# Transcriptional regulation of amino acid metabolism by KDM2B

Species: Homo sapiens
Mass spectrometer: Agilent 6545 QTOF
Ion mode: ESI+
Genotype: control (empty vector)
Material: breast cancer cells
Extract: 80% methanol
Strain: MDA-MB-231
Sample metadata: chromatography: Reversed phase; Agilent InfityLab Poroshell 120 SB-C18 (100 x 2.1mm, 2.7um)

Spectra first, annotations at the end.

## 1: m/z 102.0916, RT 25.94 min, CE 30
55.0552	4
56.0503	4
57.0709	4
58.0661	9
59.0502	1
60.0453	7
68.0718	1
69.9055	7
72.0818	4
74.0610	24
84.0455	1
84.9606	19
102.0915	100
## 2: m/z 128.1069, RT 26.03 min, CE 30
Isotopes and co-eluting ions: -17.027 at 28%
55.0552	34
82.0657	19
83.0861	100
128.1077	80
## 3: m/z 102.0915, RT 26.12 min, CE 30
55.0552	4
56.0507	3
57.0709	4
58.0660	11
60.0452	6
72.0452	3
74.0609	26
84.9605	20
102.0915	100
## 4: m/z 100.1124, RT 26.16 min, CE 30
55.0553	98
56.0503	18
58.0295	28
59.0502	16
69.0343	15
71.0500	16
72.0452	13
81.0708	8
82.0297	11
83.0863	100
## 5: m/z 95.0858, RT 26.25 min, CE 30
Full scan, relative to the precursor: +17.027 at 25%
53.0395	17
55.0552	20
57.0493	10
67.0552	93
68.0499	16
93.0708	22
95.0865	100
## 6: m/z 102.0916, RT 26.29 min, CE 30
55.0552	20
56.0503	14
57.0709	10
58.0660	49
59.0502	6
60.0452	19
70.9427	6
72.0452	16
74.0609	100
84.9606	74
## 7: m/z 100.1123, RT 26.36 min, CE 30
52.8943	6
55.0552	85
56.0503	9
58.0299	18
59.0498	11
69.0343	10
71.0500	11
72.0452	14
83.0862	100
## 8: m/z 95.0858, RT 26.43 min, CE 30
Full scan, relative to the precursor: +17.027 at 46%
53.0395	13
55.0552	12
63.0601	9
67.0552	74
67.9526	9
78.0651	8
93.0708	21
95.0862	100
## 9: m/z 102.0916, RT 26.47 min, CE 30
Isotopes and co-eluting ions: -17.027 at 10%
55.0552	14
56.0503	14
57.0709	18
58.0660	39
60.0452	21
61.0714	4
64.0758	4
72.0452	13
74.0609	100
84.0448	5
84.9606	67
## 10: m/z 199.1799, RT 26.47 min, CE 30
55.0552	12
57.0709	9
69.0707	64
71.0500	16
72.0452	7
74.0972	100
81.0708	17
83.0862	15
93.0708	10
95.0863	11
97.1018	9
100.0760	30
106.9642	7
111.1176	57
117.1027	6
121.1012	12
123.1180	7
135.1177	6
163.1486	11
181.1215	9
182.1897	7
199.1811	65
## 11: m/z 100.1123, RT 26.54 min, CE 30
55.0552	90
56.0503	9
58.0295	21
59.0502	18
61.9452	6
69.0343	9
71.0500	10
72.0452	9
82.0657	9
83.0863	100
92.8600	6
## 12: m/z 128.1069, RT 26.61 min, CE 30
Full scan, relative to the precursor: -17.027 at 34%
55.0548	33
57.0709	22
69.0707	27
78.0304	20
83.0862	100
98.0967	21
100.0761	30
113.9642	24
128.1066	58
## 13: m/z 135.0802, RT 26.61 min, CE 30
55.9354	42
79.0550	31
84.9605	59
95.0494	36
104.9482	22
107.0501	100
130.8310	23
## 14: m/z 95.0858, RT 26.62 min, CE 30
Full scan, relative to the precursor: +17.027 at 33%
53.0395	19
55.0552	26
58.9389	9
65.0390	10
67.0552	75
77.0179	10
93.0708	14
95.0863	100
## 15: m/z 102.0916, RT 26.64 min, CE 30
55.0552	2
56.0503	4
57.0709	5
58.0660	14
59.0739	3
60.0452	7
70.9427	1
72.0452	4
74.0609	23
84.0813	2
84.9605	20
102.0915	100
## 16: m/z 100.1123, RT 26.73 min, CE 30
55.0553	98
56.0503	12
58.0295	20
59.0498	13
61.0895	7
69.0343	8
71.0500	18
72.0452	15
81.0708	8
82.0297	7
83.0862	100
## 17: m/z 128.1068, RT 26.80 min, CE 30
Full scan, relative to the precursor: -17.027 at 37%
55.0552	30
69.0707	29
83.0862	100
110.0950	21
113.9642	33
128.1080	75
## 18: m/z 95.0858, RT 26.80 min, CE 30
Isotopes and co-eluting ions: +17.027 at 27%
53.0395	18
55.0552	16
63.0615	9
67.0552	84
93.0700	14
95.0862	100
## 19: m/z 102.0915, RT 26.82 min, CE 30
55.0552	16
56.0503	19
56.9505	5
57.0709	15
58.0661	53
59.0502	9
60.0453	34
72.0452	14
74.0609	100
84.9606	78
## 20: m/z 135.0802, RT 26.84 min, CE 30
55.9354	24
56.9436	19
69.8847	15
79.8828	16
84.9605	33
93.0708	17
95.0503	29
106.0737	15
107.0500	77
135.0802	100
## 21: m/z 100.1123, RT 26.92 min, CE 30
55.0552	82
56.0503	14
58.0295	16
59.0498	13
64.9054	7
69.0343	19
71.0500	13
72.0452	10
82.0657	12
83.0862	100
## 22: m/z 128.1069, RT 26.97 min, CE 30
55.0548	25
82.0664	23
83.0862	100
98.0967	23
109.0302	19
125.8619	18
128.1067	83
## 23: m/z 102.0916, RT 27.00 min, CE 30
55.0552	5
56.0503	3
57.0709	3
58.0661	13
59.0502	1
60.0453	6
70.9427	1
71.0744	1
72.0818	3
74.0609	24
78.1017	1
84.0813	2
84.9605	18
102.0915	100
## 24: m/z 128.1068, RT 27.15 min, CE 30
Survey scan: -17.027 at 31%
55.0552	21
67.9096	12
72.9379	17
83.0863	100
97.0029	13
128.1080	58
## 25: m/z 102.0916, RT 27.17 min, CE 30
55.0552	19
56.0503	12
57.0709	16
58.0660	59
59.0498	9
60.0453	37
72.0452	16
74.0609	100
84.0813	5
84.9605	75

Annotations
1 (102.0916): Ion formula C5H12NO+; adduct and structure open.
Peak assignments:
- 102.0915: C5H12NO+ (precursor)
- 74.0610: C3H8NO+ (C2H4 lost)
- 72.0818: C4H10N+ (CH2O lost)
- 60.0453: C2H6NO+ (C3H6 lost)
- 59.0502: C3H7O+ (C2H5N lost)
- 58.0661: C3H8N+ (C2H4O lost)
- 57.0709: C4H9+ (CH3NO lost)
- 56.0503: C3H6N+ (C2H6O lost)
- 55.0552: C4H7+ (CH5NO lost)
2 (128.1069): Ion formula C7H14NO+; adduct and structure open.
Ranked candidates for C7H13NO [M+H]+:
- N-Cyclohexylformamide, O=CNC1CCCCC1: 0.21
- something else: 0.79
Peak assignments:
- 128.1077: C7H14NO+ (precursor)
- 83.0861: C6H11+ (CH3NO lost)
- 82.0657: C5H8N+ (C2H6O lost)
- 55.0552: C4H7+ (C3H7NO lost)
3 (102.0915): Ion formula C5H12NO+; adduct and structure open.
Peak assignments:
- 102.0915: C5H12NO+ (precursor)
- 74.0609: C3H8NO+ (C2H4 lost)
- 72.0452: C3H6NO+ (C2H6 lost)
- 60.0452: C2H6NO+ (C3H6 lost)
- 58.0660: C3H8N+ (C2H4O lost)
- 57.0709: C4H9+ (CH3NO lost)
- 56.0507: C3H6N+ (C2H6O lost)
- 55.0552: C4H7+ (CH5NO lost)
4 (100.1124): Ion C6H14N+, likely [M+H]+ of C6H13N; structure open.
Ranked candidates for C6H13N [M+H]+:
- Cyclohexylamine, NC1CCCCC1: 0.43
- something else: 0.57
Peak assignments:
- 83.0863: C6H11+ (NH3 lost)
- 56.0503: C3H6N+ (C3H8 lost)
- 55.0553: C4H7+ (C2H7N lost)
5 (95.0858): Ion formula C7H11+; adduct and structure open.
Peak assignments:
- 95.0865: C7H11+ (precursor)
- 67.0552: C5H7+ (C2H4 lost)
- 55.0552: C4H7+ (C3H4 lost)
- 53.0395: C4H5+ (C3H6 lost)
6 (102.0916): Ion formula C5H12NO+; adduct and structure open.
Peak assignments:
- 74.0609: C3H8NO+ (C2H4 lost)
- 72.0452: C3H6NO+ (C2H6 lost)
- 60.0452: C2H6NO+ (C3H6 lost)
- 59.0502: C3H7O+ (C2H5N lost)
- 58.0660: C3H8N+ (C2H4O lost)
- 57.0709: C4H9+ (CH3NO lost)
- 56.0503: C3H6N+ (C2H6O lost)
- 55.0552: C4H7+ (CH5NO lost)
7 (100.1123): Ion formula C6H14N+; adduct and structure open.
Peak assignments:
- 83.0862: C6H11+ (NH3 lost)
- 56.0503: C3H6N+ (C3H8 lost)
- 55.0552: C4H7+ (C2H7N lost)
8 (95.0858): Ion formula C7H11+; adduct and structure open.
Peak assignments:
- 95.0862: C7H11+ (precursor)
- 67.0552: C5H7+ (C2H4 lost)
- 55.0552: C4H7+ (C3H4 lost)
- 53.0395: C4H5+ (C3H6 lost)
9 (102.0916): Ion formula C5H12NO+; adduct and structure open.
Peak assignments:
- 74.0609: C3H8NO+ (C2H4 lost)
- 72.0452: C3H6NO+ (C2H6 lost)
- 60.0452: C2H6NO+ (C3H6 lost)
- 58.0660: C3H8N+ (C2H4O lost)
- 57.0709: C4H9+ (CH3NO lost)
- 56.0503: C3H6N+ (C2H6O lost)
- 55.0552: C4H7+ (CH5NO lost)
10 (199.1799): Ion C11H23N2O+, likely [M+H]+ of C11H22N2O; structure open. Class: Organic carbonic acids and derivatives.
Ranked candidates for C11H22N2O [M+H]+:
- 3-cyclohexyl-1,1-diethylurea, CCN(CC)C(=O)NC1CCCCC1: 0.26
- something else: 0.74
Peak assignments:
- 199.1811: C11H23N2O+ (precursor)
- 135.1177: C10H15+ (CH8N2O lost)
- 123.1180: C9H15+ (C2H8N2O lost)
- 121.1012: C9H13+ (C2H10N2O lost)
- 117.1027: C5H13N2O+ (C6H10 lost)
- 111.1176: C8H15+ (C3H8N2O lost)
- 100.0760: C5H10NO+ (C6H13N lost)
- 97.1018: C7H13+
- 95.0863: C7H11+
- 93.0708: C7H9+
- 83.0862: C6H11+
- 81.0708: C6H9+
- 74.0972: C4H12N+
- 72.0452: C3H6NO+
- 71.0500: C4H7O+
- 69.0707: C5H9+
- 57.0709: C4H9+
- 55.0552: C4H7+
11 (100.1123): Ion formula C6H14N+; adduct and structure open.
Peak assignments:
- 83.0863: C6H11+ (NH3 lost)
- 56.0503: C3H6N+ (C3H8 lost)
- 55.0552: C4H7+ (C2H7N lost)
12 (128.1069): Ion formula C7H14NO+; adduct and structure open.
Ranked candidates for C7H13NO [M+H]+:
- N-Cyclohexylformamide, O=CNC1CCCCC1: 0.11
- 2-hydroxyheptanenitrile, CCCCCC(O)C#N: 0.04
- something else: 0.85
Peak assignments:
- 128.1066: C7H14NO+ (precursor)
- 100.0761: C5H10NO+ (C2H4 lost)
- 98.0967: C6H12N+ (CH2O lost)
- 83.0862: C6H11+ (CH3NO lost)
- 69.0707: C5H9+ (C2H5NO lost)
- 57.0709: C4H9+ (C3H5NO lost)
- 55.0548: C4H7+ (C3H7NO lost)
13 (135.0802): Ion formula C9H11O+; adduct and structure open.
Peak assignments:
- 107.0501: C7H7O+ (C2H4 lost)
- 95.0494: C6H7O+ (C3H4 lost)
- 79.0550: C6H7+ (C3H4O lost)
14 (95.0858): Ion formula C7H11+; adduct and structure open.
Peak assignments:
- 95.0863: C7H11+ (precursor)
- 67.0552: C5H7+ (C2H4 lost)
- 65.0390: C5H5+ (C2H6 lost)
- 55.0552: C4H7+ (C3H4 lost)
- 53.0395: C4H5+ (C3H6 lost)
15 (102.0916): Ion formula C5H12NO+; adduct and structure open.
Peak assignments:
- 102.0915: C5H12NO+ (precursor)
- 84.0813: C5H10N+ (H2O lost)
- 74.0609: C3H8NO+ (C2H4 lost)
- 72.0452: C3H6NO+ (C2H6 lost)
- 60.0452: C2H6NO+ (C3H6 lost)
- 58.0660: C3H8N+ (C2H4O lost)
- 57.0709: C4H9+ (CH3NO lost)
- 56.0503: C3H6N+ (C2H6O lost)
- 55.0552: C4H7+ (CH5NO lost)
16 (100.1123): Ion C6H14N+, likely [M+H]+ of C6H13N; structure open.
Ranked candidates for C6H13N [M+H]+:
- Cyclohexylamine, NC1CCCCC1: 0.43
- something else: 0.57
Peak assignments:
- 83.0862: C6H11+ (NH3 lost)
- 56.0503: C3H6N+ (C3H8 lost)
- 55.0553: C4H7+ (C2H7N lost)
17 (128.1068): Ion formula C7H14NO+; adduct and structure open.
Peak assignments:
- 128.1080: C7H14NO+ (precursor)
- 83.0862: C6H11+ (CH3NO lost)
- 69.0707: C5H9+ (C2H5NO lost)
- 55.0552: C4H7+ (C3H7NO lost)
18 (95.0858): Ion formula C7H11+; adduct and structure open.
Peak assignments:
- 95.0862: C7H11+ (precursor)
- 67.0552: C5H7+ (C2H4 lost)
- 55.0552: C4H7+ (C3H4 lost)
- 53.0395: C4H5+ (C3H6 lost)
19 (102.0915): Ion formula C5H12NO+; adduct and structure open.
Peak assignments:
- 74.0609: C3H8NO+ (C2H4 lost)
- 72.0452: C3H6NO+ (C2H6 lost)
- 60.0453: C2H6NO+ (C3H6 lost)
- 59.0502: C3H7O+ (C2H5N lost)
- 58.0661: C3H8N+ (C2H4O lost)
- 57.0709: C4H9+ (CH3NO lost)
- 56.0503: C3H6N+ (C2H6O lost)
- 55.0552: C4H7+ (CH5NO lost)
20 (135.0802): Ion formula C9H11O+; adduct and structure open.
Peak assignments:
- 135.0802: C9H11O+ (precursor)
- 107.0500: C7H7O+ (C2H4 lost)
- 95.0503: C6H7O+ (C3H4 lost)
- 93.0708: C7H9+ (C2H2O lost)
21 (100.1123): Ion C6H14N+, likely [M+H]+ of C6H13N; structure open.
Ranked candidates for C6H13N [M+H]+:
- Cyclohexylamine, NC1CCCCC1: 0.43
- something else: 0.57
Peak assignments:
- 83.0862: C6H11+ (NH3 lost)
- 56.0503: C3H6N+ (C3H8 lost)
- 55.0552: C4H7+ (C2H7N lost)
22 (128.1069): Ion formula C7H14NO+; adduct and structure open.
Ranked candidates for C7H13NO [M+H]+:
- N-Cyclohexylformamide, O=CNC1CCCCC1: 0.20
- something else: 0.80
Peak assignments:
- 128.1067: C7H14NO+ (precursor)
- 98.0967: C6H12N+ (CH2O lost)
- 83.0862: C6H11+ (CH3NO lost)
- 82.0664: C5H8N+ (C2H6O lost)
- 55.0548: C4H7+ (C3H7NO lost)
23 (102.0916): Ion formula C5H12NO+; adduct and structure open.
Peak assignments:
- 102.0915: C5H12NO+ (precursor)
- 84.0813: C5H10N+ (H2O lost)
- 74.0609: C3H8NO+ (C2H4 lost)
- 72.0818: C4H10N+ (CH2O lost)
- 60.0453: C2H6NO+ (C3H6 lost)
- 59.0502: C3H7O+ (C2H5N lost)
- 58.0661: C3H8N+ (C2H4O lost)
- 57.0709: C4H9+ (CH3NO lost)
- 56.0503: C3H6N+ (C2H6O lost)
- 55.0552: C4H7+ (CH5NO lost)
24 (128.1068): Ion formula C7H14NO+; adduct and structure open.
Peak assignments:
- 128.1080: C7H14NO+ (precursor)
- 83.0863: C6H11+ (CH3NO lost)
- 55.0552: C4H7+ (C3H7NO lost)
25 (102.0916): Ion formula C5H12NO+; adduct and structure open.
Peak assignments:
- 84.0813: C5H10N+ (H2O lost)
- 74.0609: C3H8NO+ (C2H4 lost)
- 72.0452: C3H6NO+ (C2H6 lost)
- 60.0453: C2H6NO+ (C3H6 lost)
- 59.0498: C3H7O+ (C2H5N lost)
- 58.0660: C3H8N+ (C2H4O lost)
- 57.0709: C4H9+ (CH3NO lost)
- 56.0503: C3H6N+ (C2H6O lost)
- 55.0552: C4H7+ (CH5NO lost)
